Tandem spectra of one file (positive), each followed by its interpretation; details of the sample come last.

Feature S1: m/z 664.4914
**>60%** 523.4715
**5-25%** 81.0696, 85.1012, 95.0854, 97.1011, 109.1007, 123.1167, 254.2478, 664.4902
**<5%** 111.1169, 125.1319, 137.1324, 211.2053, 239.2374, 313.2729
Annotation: Peaks explained: 523.4715 C33H63O4+, 109.1007 C8H13+, 95.0854 C7H11+. Fragments are those of a phosphatidylethanolamine. Mass fits PE 30:0, C35H70NO8P, as [M+H]+. Elutes at 933 s.

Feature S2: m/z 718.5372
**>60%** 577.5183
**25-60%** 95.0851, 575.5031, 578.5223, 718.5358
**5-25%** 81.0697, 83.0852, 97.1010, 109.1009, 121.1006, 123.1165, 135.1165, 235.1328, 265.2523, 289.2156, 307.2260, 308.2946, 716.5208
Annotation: [M+H]+ of PE 34:1, C39H76NO8P (rule-based lipid annotation). Elutes at 934 s.

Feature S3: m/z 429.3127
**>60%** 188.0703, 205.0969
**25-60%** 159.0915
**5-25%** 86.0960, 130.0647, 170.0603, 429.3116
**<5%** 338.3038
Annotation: Fragments: 205.0969 C11H13N2O2+, 188.0703 C11H10NO2+. Ion C26H41N2O3+, likely [M+H]+ of C26H40N2O3; structure open. Likely class: Carboxylic acids and derivatives. Elutes at 935 s.
Possible structures for C26H40N2O3 [M+H]+ (probability): 3-(1H-indol-3-yl)-2-(pentadecanoylamino)propanoic acid, CCCCCCCCCCCCCCC(=O)NC(Cc1c[nH]c2ccccc12)C(=O)O (in silico): 0.12; something else: 0.88

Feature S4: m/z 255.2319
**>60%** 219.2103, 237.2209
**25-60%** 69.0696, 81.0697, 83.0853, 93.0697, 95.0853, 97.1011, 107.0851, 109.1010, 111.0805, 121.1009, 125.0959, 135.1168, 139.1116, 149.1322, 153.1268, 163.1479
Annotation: The ion is C16H31O2+. Elutes at 935 s.

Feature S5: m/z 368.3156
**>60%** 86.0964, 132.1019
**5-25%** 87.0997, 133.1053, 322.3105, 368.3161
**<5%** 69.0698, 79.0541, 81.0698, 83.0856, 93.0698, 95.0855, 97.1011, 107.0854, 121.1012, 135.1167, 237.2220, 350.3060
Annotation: Fragments: 322.3105 C21H40NO+, 132.1019 C6H14NO2+, 121.1012 C9H13+, 95.0855 C7H11+, 86.0964 C5H12N+, 81.0698 C6H9+. The ion is C22H42NO3+. Likely class: Carboxylic acids and derivatives. Elutes at 938 s.

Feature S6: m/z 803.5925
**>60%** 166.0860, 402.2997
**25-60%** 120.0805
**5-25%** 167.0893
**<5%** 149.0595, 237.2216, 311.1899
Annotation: The ion is C50H79N2O6+. Likely class: Carboxylic acids and derivatives. Elutes at 940 s.

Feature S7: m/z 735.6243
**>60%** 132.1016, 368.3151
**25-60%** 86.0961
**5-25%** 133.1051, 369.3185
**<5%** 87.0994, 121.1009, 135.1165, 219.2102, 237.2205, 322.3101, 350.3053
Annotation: The ion is C44H83N2O6+. Likely class: Carboxylic acids and derivatives. Elutes at 941 s.

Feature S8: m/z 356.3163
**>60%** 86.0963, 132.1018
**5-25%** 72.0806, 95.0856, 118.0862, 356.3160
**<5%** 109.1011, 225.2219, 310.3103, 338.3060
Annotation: C21H41NO3, [M+H]+, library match (level 2). SMILES CCCCCCCCCCCCCCC(=O)NC(CC(C)C)C(=O)O Chain, branch and double-bond positions are not determined. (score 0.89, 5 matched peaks). Elutes at 961 s.

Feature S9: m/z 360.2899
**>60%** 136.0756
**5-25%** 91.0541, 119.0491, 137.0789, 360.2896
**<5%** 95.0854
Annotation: Fragments: 136.0756 C8H10NO+, 119.0491 C8H7O+, 91.0541 C7H7+. The ion is C23H38NO2+. Likely class: Phenols. Elutes at 967 s.

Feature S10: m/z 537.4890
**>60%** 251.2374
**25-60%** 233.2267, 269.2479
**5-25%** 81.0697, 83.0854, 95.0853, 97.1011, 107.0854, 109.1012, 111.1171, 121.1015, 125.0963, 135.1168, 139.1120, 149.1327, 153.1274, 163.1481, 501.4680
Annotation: The ion is C34H65O4+. Likely class: Fatty Acyls. Elutes at 983 s.

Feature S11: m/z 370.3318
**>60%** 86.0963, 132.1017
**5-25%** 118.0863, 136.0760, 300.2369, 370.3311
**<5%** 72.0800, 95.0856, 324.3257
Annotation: Ion C22H44NO3+, likely [M+H]+ of C22H43NO3; structure open. Likely class: Carboxylic acids and derivatives. Elutes at 1009 s.
Possible structures for C22H43NO3 [M+H]+ (probability): Leu-C16:0, CCCCCCCCCCCCCCCC(=O)NC(CC(C)C)C(=O)O: 0.30; N-Palmitoyl isoleucine, CCCCCCCCCCCCCCCC(=O)NC(C(=O)O)C(C)CC: 0.09; something else: 0.61

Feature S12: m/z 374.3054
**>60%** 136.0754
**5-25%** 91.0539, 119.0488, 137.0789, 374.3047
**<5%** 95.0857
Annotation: The ion is C24H40NO2+. Elutes at 1010 s.

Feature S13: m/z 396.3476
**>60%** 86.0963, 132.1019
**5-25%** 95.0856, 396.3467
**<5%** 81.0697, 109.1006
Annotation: C24H45NO3, seen as [M+H]+: FA 18:1 amide of leucine. Class: N-acyl amide. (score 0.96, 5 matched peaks). Elutes at 1019 s.

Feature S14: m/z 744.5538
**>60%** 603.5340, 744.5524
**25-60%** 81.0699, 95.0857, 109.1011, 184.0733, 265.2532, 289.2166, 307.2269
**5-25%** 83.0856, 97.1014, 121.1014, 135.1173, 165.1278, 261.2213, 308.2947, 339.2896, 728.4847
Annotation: Fragment formulas: 603.5340 C39H71O4+, 95.0857 C7H11+. The ion is C41H79NO8P+. Likely class: Glycerophospholipids. Elutes at 1024 s.

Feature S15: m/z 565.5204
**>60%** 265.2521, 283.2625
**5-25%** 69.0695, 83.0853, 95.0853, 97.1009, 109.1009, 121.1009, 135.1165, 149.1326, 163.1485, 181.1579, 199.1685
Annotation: Peaks explained: 283.2625 C18H35O2+, 265.2521 C18H33O+, 95.0853 C7H11+. The ion is C36H69O4+. Elutes at 1027 s.

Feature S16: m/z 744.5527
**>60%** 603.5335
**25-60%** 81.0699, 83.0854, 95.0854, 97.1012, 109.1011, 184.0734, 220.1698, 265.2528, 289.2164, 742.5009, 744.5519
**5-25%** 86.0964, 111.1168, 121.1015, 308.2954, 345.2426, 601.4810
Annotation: The ion is C41H79NO8P+. Likely class: Glycerophospholipids. Elutes at 1071 s.

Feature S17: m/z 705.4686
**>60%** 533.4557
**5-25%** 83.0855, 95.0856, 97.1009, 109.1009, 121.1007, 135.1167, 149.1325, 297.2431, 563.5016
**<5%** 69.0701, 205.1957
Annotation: Ion C37H70O10P+, likely [M+H]+ of C37H69O10P; structure open. Likely class: Glycerophospholipids. Elutes at 1081 s.

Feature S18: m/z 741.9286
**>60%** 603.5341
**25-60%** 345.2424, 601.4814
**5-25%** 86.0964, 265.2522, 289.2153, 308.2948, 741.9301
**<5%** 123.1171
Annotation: Unassigned. Elutes at 1081 s.

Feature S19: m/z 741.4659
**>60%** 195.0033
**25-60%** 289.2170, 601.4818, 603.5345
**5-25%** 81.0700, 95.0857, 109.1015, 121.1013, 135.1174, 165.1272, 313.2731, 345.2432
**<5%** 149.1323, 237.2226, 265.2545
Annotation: Tentative composition C38H71NaO10P+. Elutes at 1093 s.

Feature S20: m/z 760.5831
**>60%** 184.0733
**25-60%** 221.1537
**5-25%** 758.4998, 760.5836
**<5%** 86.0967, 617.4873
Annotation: Lipid: PC 34:1 (C42H82NO8P, [M+H]+). Elutes at 1095 s.

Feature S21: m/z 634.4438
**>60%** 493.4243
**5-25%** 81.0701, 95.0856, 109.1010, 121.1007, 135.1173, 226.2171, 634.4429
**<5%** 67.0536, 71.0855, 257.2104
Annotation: PE 28:1, C33H64NO8P, [M+H]+; phosphatidylethanolamine by its class-specific fragments. Elutes at 1117 s.

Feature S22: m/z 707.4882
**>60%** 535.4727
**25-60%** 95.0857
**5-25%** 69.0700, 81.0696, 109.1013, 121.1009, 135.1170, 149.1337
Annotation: Main product ions: 535.4727 C34H63O4+, 95.0857 C7H11+, 81.0696 C6H9+. Ion C37H72O10P+, likely [M+H]+ of C37H71O10P; structure open. Likely class: Glycerophospholipids. Elutes at 1125 s.

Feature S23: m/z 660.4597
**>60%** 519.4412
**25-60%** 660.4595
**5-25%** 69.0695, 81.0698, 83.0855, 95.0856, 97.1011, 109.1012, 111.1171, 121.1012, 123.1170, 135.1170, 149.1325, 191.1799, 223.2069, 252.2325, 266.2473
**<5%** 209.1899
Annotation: Lipid: PE 30:2 (C35H66NO8P, [M+H]+). Elutes at 1154 s.

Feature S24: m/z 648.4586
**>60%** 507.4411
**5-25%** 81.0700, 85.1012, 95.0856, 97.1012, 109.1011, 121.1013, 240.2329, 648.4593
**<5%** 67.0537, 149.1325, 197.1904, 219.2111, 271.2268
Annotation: phosphatidylethanolamine; PE 29:1; C34H66NO8P; [M+H]+. Elutes at 1180 s.

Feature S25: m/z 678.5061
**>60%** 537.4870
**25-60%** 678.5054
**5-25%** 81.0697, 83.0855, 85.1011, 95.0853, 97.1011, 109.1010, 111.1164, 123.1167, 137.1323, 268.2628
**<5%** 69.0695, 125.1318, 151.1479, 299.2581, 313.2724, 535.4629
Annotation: phosphatidylethanolamine; PE 31:0; C36H72NO8P; [M+H]+. Elutes at 1187 s.

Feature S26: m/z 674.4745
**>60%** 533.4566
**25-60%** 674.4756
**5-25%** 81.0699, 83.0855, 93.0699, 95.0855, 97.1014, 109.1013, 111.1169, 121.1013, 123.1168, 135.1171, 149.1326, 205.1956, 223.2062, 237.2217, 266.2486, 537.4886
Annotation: Main product ions: 533.4566 C34H61O4+, 121.1013 C9H13+, 83.0855 C6H11+. phosphatidylethanolamine; PE 31:2; C36H68NO8P; [M+H]+. Elutes at 1210 s.

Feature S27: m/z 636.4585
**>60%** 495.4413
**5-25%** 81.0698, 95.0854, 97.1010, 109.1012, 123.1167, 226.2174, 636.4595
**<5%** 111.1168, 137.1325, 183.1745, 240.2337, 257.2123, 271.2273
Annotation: Level 3: PE 28:0 | C33H66NO8P | [M+H]+. Elutes at 1212 s.

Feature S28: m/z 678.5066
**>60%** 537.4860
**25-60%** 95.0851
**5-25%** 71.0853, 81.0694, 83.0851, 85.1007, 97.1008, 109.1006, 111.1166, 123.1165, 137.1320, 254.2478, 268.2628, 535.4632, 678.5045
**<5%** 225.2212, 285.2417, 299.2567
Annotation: Fragment formulas: 537.4860 C34H65O4+, 109.1006 C8H13+, 95.0851 C7H11+, 85.1007 C6H13+, 83.0851 C6H11+, 81.0694 C6H9+. Fragments are those of a phosphatidylethanolamine. Mass fits PE 31:0, C36H72NO8P, as [M+H]+. Elutes at 1219 s.

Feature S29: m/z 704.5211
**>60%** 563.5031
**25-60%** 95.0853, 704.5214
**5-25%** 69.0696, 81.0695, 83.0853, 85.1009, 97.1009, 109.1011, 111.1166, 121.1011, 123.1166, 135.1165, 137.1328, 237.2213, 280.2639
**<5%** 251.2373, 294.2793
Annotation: Assigned ions: 563.5031 C36H67O4+, 109.1011 C8H13+, 95.0853 C7H11+, 83.0853 C6H11+. phosphatidylethanolamine; PE 33:1; C38H74NO8P; [M+H]+. Elutes at 1266 s.

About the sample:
Organism: Alteromonas
Mass spectrometer: impact II
Medium: agar
Extract: Lyophilized
Strain: Cnat-2-8
Title: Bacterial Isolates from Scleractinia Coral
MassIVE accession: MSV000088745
